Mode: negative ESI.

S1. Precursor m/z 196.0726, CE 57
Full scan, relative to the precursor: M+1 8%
[196.073:57] [C8H10N3O3- (precursor)]
[154.062:49] [C6H8N3O2- (C2H2O lost)]
[152.904:6]
[134.072:6] [C7H8N3- (CH2O3 lost)]
[110.072:100] [C5H8N3- (C3H2O3 lost)]
[98.025:6] [C4H4NO2- (C4H6N2O lost)]
[93.046:7] [C5H5N2-]
[81.046:12] [C4H5N2-]
[80.038:8]
[78.959:9]
[59.014:4] [C2H3O2- acetate or sugar cross-ring ion]
Annotation: Level 2: N-Acetylhistidine | C8H11N3O3 | [M-H]- | n1c[nH]cc1CC(NC(C)=O)C(=O)O. Elutes at 8.1 min.

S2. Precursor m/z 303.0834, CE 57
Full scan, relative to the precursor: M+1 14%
[297.767:3]
[285.073:53] [C11H13N2O7- (H2O lost)]
[226.036:11] [C9H8NO6- (C2H7NO2 lost)]
[182.046:22] [C8H8NO4-]
[155.046:17] [C6H7N2O3-]
[152.946:3]
[146.046:24] [C5H8NO4-]
[128.035:100] [C5H6NO3-]
[128.008:3]
[113.035:4] [C4H5N2O2-]
[102.056:16] [C4H8NO2-]
[96.982:3]
[96.009:91] [C4H2NO2-]
[84.045:5] [C4H6NO-]
[61.053:2]
[58.030:12] [C2H4NO-]
Annotation: spaglumic acid, C11H16N2O8, [M-H]-, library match (level 2). SMILES CC(=O)NC(CC(=O)O)C(=O)NC(CCC(=O)O)C(=O)O. Elutes at 8.2 min.

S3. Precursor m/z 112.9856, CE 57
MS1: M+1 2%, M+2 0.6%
[112.985:4] [C2F3O2- (precursor)]
[85.030:3]
[84.991:3]
[68.996:100] [CF3- (CO2 lost)]
[68.898:3]
Annotation: C2F3O2-; most likely C2HF3O2 as [M-H]-. No structure assigned. Elutes at 8.1 min.
Possible structures for C2HF3O2 [M-H]- (probability): 47% Trifluoroacetic acid, O=C(O)C(F)(F)F; 15% 2,2-difluoro-2-hydroxyacetyl fluoride, O=C(F)C(O)(F)F; 3% fluoro 2,2-difluoroacetate, O=C(OF)C(F)F; 35% other

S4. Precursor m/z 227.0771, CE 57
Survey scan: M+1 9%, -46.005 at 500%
[208.118:7]
[181.072:100] [C6H13O6- (CH2O2 lost)]
[108.958:7]
[104.930:7]
[101.024:13] [C4H5O3-]
[89.024:11] [C3H5O3-]
[71.014:9] [C3H3O2-]
Annotation: Ion formula C7H15O8-; adduct and structure open. Class: Organooxygen compounds. Elutes at 7.8 min.

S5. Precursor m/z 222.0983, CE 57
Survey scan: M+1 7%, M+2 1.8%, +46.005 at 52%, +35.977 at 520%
[222.098:100] [C8H16NO6- (precursor)]
[204.884:23]
[202.887:24]
[186.874:17]
[184.876:18]
[156.067:19] [C7H10NO3- (CH6O3 lost)]
[138.056:11] [C7H8NO2- (CH8O4 lost)]
[130.051:21] [C5H8NO3- (C3H8O3 lost)]
[126.056:15] [C6H8NO2- (C2H8O4 lost)]
[114.056:43] [C5H8NO2-]
[101.024:10] [C4H5O3-]
[100.040:24] [C4H6NO2-]
[96.045:9] [C5H6NO-]
[89.024:9] [C3H5O3-]
[85.029:9] [C4H5O2-]
[71.014:32] [C3H3O2-]
[59.014:96] [C2H3O2-]
[58.030:15] [C2H4NO-]
Annotation: Ion formula C8H16NO6-; adduct and structure open. Class: Organooxygen compounds. Elutes at 7.3 min.

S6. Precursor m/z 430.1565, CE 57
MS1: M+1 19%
[331.765:2]
[295.284:2]
[161.045:12] [C6H9O5-]
[118.071:3]
[118.051:100] [C4H8NO3-]
[113.025:16] [C5H5O3-]
[104.921:2]
[85.029:3]
[83.997:3]
[74.025:20] [C2H4NO2-]
[72.009:16] [C2H2NO2-]
[71.014:4]
Annotation: Tentative composition C15H28NO13-. Elutes at 8.2 min.

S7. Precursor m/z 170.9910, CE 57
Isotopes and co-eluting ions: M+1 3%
[170.991:100] [C4H2F3O4- (precursor)]
[127.001:94] [C3H2F3O2- (CO2 lost)]
[126.881:28]
[106.995:62] [C3HF2O2- (CHFO2 lost)]
[63.005:54] [C2HF2-]
[62.989:46] [CFO2-]
Annotation: C4H2F3O4-; most likely C4H3F3O4 as [M-H]-. No structure assigned. Elutes at 8.2 min.
Possible structures for C4H3F3O4 [M-H]- (probability): 24% 2-(trifluoromethyl)propanedioic acid, O=C(O)C(C(=O)O)C(F)(F)F; 23% 2,2,3-trifluorobutanedioic acid, O=C(O)C(F)C(F)(F)C(=O)O; 53% other

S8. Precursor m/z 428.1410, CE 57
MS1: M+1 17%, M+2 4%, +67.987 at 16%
[281.088:6] [C10H17O9-]
[263.077:31] [C10H15O8-]
[246.181:3]
[221.067:7] [C8H13O7-]
[220.830:4]
[179.056:100] [C6H11O6-]
[161.046:5] [C6H9O5-]
[119.035:23] [C4H7O4-]
[113.024:8] [C5H5O3-]
[104.919:3]
[101.024:25] [C4H5O3-]
[89.024:35] [C3H5O3-]
[85.030:4] [C4H5O2-]
[77.085:3]
[71.014:20] [C3H3O2-]
[59.014:40] [C2H3O2-]
Annotation: [M+HCOO]-, C14H25NO11, C1(O)C(CO)OC(OC2C(CO)OC(O)C(NC(C)=O)C2O)C(O)C1O, Gal.beta.1-4GlcNAc [level 2] Regioisomers cannot be ruled out by MS2. Belongs to Organooxygen compounds. Elutes at 8.5 min.

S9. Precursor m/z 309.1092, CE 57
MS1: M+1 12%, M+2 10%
[309.109:100] [C14H17N2O6- (precursor)]
[300.090:9]
[291.099:22] [C14H15N2O5- (H2O lost)]
[265.117:9]
[249.183:8]
[180.067:47] [C9H10NO3-]
[162.085:10]
[128.035:17] [C5H6NO3-]
[119.050:12] [C8H7O-]
[112.978:9]
[111.877:7]
[107.050:11] [C7H7O-]
[102.056:9] [C4H8NO2-]
[84.046:7] [C4H6NO-]
[78.959:9]
[77.083:7]
Annotation: Ion formula C14H17N2O6-; adduct and structure open. Class: Carboxylic acids and derivatives. Elutes at 8.3 min.

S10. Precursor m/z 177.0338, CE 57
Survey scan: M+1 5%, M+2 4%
[177.034:32] [C5H9N2O3S- (precursor)]
[160.007:3]
[143.046:100] [C5H7N2O3- (H2S lost)]
[131.046:16] [C4H7N2O3- (CH2S lost)]
[99.056:41] [C4H7N2O- (CH2O2S lost)]
[97.041:3]
[92.995:4]
[90.002:2]
[87.056:7]
[78.959:3]
[74.025:75] [C2H4NO2- glycinate]
[58.030:26] [C2H4NO-]
Annotation: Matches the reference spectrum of Cys-gly. Formula C5H10N2O3S, ion [M-H]-, structure NC(CS)C(=O)NCC(=O)O. Elutes at 8.4 min.

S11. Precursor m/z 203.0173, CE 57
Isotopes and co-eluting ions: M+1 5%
[135.030:100] [C4H7O5- (CHNaO2 lost)]
[117.019:3]
[75.009:30] [C2H3O3-]
[72.993:4] [C2HO3-]
Annotation: Ion formula C5H8NaO7-; adduct and structure open. Another ion of the same compound would help confirm this. Elutes at 8.1 min.

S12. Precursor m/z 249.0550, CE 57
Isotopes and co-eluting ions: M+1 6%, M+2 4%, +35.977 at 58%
[249.055:23] [C8H13N2O5S- (precursor)]
[215.067:80] [C8H11N2O5- (H2S lost)]
[203.069:9]
[171.078:24] [C7H11N2O3- (CH2O2S lost)]
[171.041:100] [C6H7N2O4- (C2H6OS lost)]
[165.876:8]
[163.835:8]
[127.052:18] [C5H7N2O2-]
[110.890:8]
[99.057:43] [C4H7N2O-]
[89.024:10] [C3H5O3-]
[87.056:28] [C3H7N2O-]
[81.054:7]
[74.025:23] [C2H4NO2-]
[72.943:7]
[71.014:8] [C3H3O2-]
Annotation: Ion formula C8H13N2O5S-; adduct and structure open. Class: Carboxylic acids and derivatives. Elutes at 6.7 min.

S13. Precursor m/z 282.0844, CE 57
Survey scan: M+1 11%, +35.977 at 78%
[282.084:53] [C10H12N5O5- (precursor)]
[150.042:100] [C5H4N5O-]
[133.015:28]
[126.031:8] [C4H4N3O2-]
[108.020:8] [C4H2N3O-]
[107.036:3] [C4H3N4-]
[78.010:2]
[66.010:10]
Annotation: C10H13N5O5, seen as [M-H]-. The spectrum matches Guanosine, Nc1nc2c(ncn2C2OC(CO)C(O)C2O)c(=O)[nH]1 (MSI level 2). Elutes at 7.2 min.

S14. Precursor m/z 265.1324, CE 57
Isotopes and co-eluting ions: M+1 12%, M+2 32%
[229.156:100] [C11H21N2O3- (HCl lost)]
[224.173:10]
[185.165:18] [C10H21N2O- (CHClO2 lost)]
[116.071:16] [C5H10NO2-]
[112.985:11]
[73.967:9]
Annotation: C11H22ClN2O3-; most likely C11H22N2O3 as [M+Cl]-. No structure assigned. Class: Carboxylic acids and derivatives. Elutes at 6.6 min.
Possible structures for C11H22N2O3 [M+Cl]- (probability): 27% Valylleucine, CC(C)CC(NC(=O)C(N)C(C)C)C(=O)O; 14% ValylIsoleucine, CCC(C)C(NC(=O)C(N)C(C)C)C(=O)O; 4% Leucylvaline, CC(C)CC(N)C(=O)NC(C(=O)O)C(C)C; 55% other

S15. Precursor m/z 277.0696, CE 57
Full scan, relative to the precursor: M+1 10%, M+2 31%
[241.093:100] [C8H17O8- (HCl lost)]
[89.025:10] [C3H5O3-]
[73.901:7]
[71.014:14] [C3H3O2-]
[59.014:14] [C2H3O2-]
Annotation: C8H18ClO8-; most likely C8H18O8 as [M+Cl]-. No structure assigned. Elutes at 8.5 min.
Possible structures for C8H18O8 [M+Cl]- (probability): 22% OCC(O)C(O)C(O)C(O)C(O)C(O)CO; 4% OCC(O)C(O)C(O)(CO)C(O)C(O)CO (in silico); 3% OCC(O)C(O)C(O)C(O)(CO)C(O)CO (in silico); 71% other

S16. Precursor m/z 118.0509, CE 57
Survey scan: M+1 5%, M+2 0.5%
[118.051:23] [C4H8NO3- (precursor)]
[100.988:2]
[74.025:100] [C2H4NO2- (C2H4O lost)]
[72.009:58] [C2H2NO2- (C2H6O lost)]
Annotation: C4H8NO3-; most likely C4H9NO3 as [M-H]-. No structure assigned. Class: Carboxylic acids and derivatives. Elutes at 8.3 min.
Possible structures for C4H9NO3 [M-H]- (probability): 38% threonine, CC(O)C(N)C(=O)O; 30% 2,3-dihydroxybutanamide, CC(O)C(O)C(N)=O; 13% O-methylserine, COCC(N)C(=O)O; 19% other

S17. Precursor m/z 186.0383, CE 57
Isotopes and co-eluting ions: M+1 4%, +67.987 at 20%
[118.051:100] [C4H8NO3- (CHNaO2 lost)]
[118.027:2]
[78.959:2]
[74.025:22] [C2H4NO2-]
[72.009:24] [C2H2NO2-]
Annotation: C5H9NNaO5-; most likely C4H9NO3 as [M-H+HCOONa]-. No structure assigned. Another ion of the same compound would help confirm this. Elutes at 8.2 min.

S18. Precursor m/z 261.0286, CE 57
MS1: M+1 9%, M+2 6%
[261.029:72] [C6H13O9S- (precursor)]
[181.072:3]
[96.960:100] [HO4S-]
[79.957:3]
[71.014:4] [C3H3O2-]
[59.014:3]
Annotation: Ion formula C6H13O9S-; adduct and structure open. Class: Organic sulfuric acids and derivatives. Elutes at 8.1 min.

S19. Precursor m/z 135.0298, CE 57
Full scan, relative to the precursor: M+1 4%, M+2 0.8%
[135.030:35] [C4H7O5- (precursor)]
[117.019:5] [C4H5O4- (H2O lost)]
[89.024:2] [C3H5O3- (CH2O2 lost)]
[75.009:100] [C2H3O3- (C2H4O2 lost)]
[72.993:14] [C2HO3- (C2H6O2 lost)]
[71.014:6] [C3H3O2- (CH2O2 + H2O lost)]
[59.014:8] [C2H3O2- acetate or sugar cross-ring ion]
Annotation: C4H8O5, seen as [M-H]-. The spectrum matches Threonic acid, O=C(O)C(O)C(O)CO (MSI level 2). Elutes at 8.1 min.

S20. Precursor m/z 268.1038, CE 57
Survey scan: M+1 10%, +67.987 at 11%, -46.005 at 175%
[222.098:100] [C8H16NO6- (CH2O2 lost)]
[221.843:32]
[220.113:5]
[204.884:5]
[139.146:3]
[130.051:6] [C5H8NO3-]
[114.056:9] [C5H8NO2-]
[100.041:4]
[85.030:3]
[71.014:9] [C3H3O2-]
[59.014:19] [C2H3O2-]
Annotation: Ion formula C9H18NO8-; adduct and structure open. Elutes at 7.3 min.

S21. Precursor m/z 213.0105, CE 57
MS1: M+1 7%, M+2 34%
[177.034:100] [C5H9N2O3S- (HCl lost)]
[168.165:25]
[156.097:27]
[143.046:27] [C5H7N2O3- (H3ClS lost)]
[78.959:53] [CClO2-]
Annotation: Ion formula C5H10ClN2O3S-; adduct and structure open. Elutes at 8.3 min.
Possible structures for C5H10N2O3S [M+Cl]- (probability): 30% Cys-gly, NC(CS)C(=O)NCC(=O)O; 70% other

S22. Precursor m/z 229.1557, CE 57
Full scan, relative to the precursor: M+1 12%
[229.156:100] [C11H21N2O3- (precursor)]
[201.124:2] [C9H17N2O3- (C2H4 lost)]
[198.979:2]
[185.166:19] [C10H21N2O- (CO2 lost)]
[130.087:12] [C6H12NO2- (C5H9NO lost)]
[116.072:3] [C5H10NO2-]
[115.087:2] [C5H11N2O-]
[92.996:2]
[63.996:2]
Annotation: Ion formula C11H21N2O3-; adduct and structure open. Class: Carboxylic acids and derivatives. Elutes at 6.6 min.

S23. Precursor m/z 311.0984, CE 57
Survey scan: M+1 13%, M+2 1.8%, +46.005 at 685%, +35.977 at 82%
[161.045:16] [C6H9O5-]
[143.035:4]
[113.024:100] [C5H5O3-]
[95.014:18] [C5H3O2-]
[89.024:10] [C3H5O3-]
[85.029:44] [C4H5O2-]
[71.014:35] [C3H3O2-]
[59.014:10] [C2H3O2-]
[57.035:6] [C3H5O-]
[55.019:3]
Annotation: C11H19O10-; most likely C11H20O10 as [M-H]-. No structure assigned. Class: Organooxygen compounds. Elutes at 8.1 min.
Possible structures for C11H20O10 [M-H]- (probability): 14% Arabino-galactose, OCC1OC(O)C(O)C(OC2OCC(O)C(O)C2O)C1O; 4% beta-Gal-(1->3)-Ara, OCC1OC(OC2C(O)COC(O)C2O)C(O)C(O)C1O; 3% OCC(O)C1OC(OC2C(O)OCC(O)C2O)C(O)C1O; 79% other

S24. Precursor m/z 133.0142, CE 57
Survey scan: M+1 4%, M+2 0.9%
[133.014:29] [C4H5O5- (precursor)]
[115.004:100] [C4H3O4- (H2O lost)]
[104.925:2]
[89.025:12] [C3H5O3- (CO2 lost)]
[72.993:18] [C2HO3- (C2H4O2 lost)]
[71.014:69] [C3H3O2- (CH2O3 lost)]
Annotation: Ion formula C4H5O5-; adduct and structure open. Class: Hydroxy acids and derivatives. Elutes at 8.3 min.

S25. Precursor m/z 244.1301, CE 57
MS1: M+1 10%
[244.130:100] [C10H18N3O4- (precursor)]
[226.119:62] [C10H16N3O3- (H2O lost)]
[221.786:5]
[215.199:4]
[158.946:5]
[151.914:5]
[147.958:5]
[129.103:63] [C6H13N2O-]
[114.019:35] [C4H4NO3-]
[113.036:5] [C4H5N2O2-]
[96.009:30] [C4H2NO2-]
[70.030:18] [C3H4NO-]
[58.030:8] [C2H4NO-]
Annotation: Ion formula C10H18N3O4-; adduct and structure open. Class: Carboxylic acids and derivatives. Elutes at 8.1 min.

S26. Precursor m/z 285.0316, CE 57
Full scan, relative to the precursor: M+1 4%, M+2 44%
[249.054:100] [C8H13N2O5S- (HCl lost)]
[215.066:69]
[171.041:40] [C6H7N2O4-]
[161.852:25]
[104.922:22]
[53.035:24]
Annotation: C8H14ClN2O5S-; most likely C8H14N2O5S as [M+Cl]-. No structure assigned. Class: Carboxylic acids and derivatives. Another ion of the same compound would help confirm this. Elutes at 6.7 min.

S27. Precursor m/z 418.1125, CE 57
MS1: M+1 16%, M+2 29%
[418.112:59] [C14H25ClNO11- (precursor)]
[281.088:18]
[263.078:49]
[221.067:10] [C8H13O7-]
[217.754:4]
[179.056:100] [C6H11O6-]
[161.046:5] [C6H9O5-]
[119.035:17] [C4H7O4-]
[113.024:4] [C5H5O3-]
[101.024:15] [C4H5O3-]
[89.024:24] [C3H5O3-]
[71.014:12] [C3H3O2-]
[59.014:21] [C2H3O2-]
Annotation: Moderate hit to Gal.beta.1-4GlcNAc, C1(NC(C)=O)C(O)OC(CO)C(OC2OC(CO)C(O)C(O)C2O)C1O; C14H25NO11 as [M+Cl]-. The formula is firmer than the structure. Belongs to Organic oxygen compounds > Organooxygen compounds. Elutes at 8.5 min.

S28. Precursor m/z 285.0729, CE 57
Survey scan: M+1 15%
[285.073:28] [C11H13N2O7- (precursor)]
[261.277:2]
[250.251:2]
[226.035:9] [C9H8NO6- (C2H5NO lost)]
[182.046:16] [C8H8NO4-]
[181.823:2]
[155.046:24] [C6H7N2O3-]
[135.080:2]
[128.035:72] [C5H6NO3-]
[113.036:4] [C4H5N2O2-]
[96.855:2]
[96.009:100] [C4H2NO2-]
[84.045:5] [C4H6NO-]
[78.959:5]
[58.030:20] [C2H4NO-]
Annotation: Ion formula C11H13N2O7-; adduct and structure open. Class: Carboxylic acids and derivatives. Elutes at 8.2 min.

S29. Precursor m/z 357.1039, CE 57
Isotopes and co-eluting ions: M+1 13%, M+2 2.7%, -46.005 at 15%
[161.045:75] [C6H9O5-]
[149.045:3]
[143.035:5] [C6H7O4-]
[132.092:2]
[113.024:100] [C5H5O3-]
[113.003:2]
[95.014:13] [C5H3O2-]
[89.025:10] [C3H5O3-]
[85.029:28] [C4H5O2-]
[71.014:29] [C3H3O2-]
[59.014:6] [C2H3O2-]
[57.035:3]
Annotation: Ion formula C12H21O12-; adduct and structure open. Elutes at 8.1 min.

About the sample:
Sample origin: Homo sapiens; Rickettsia parkeri
Mass spectrometer: Thermo Q Exactive HF hybrid Orbitrap
Preparation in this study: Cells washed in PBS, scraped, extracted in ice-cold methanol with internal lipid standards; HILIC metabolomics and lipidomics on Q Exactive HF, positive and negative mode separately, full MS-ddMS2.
Sample: strain: A549; material: A549 cells; treatment: Rickettsia parkeri infection; time: 4 days; genotype: Rickettsia parkeri & human
Study: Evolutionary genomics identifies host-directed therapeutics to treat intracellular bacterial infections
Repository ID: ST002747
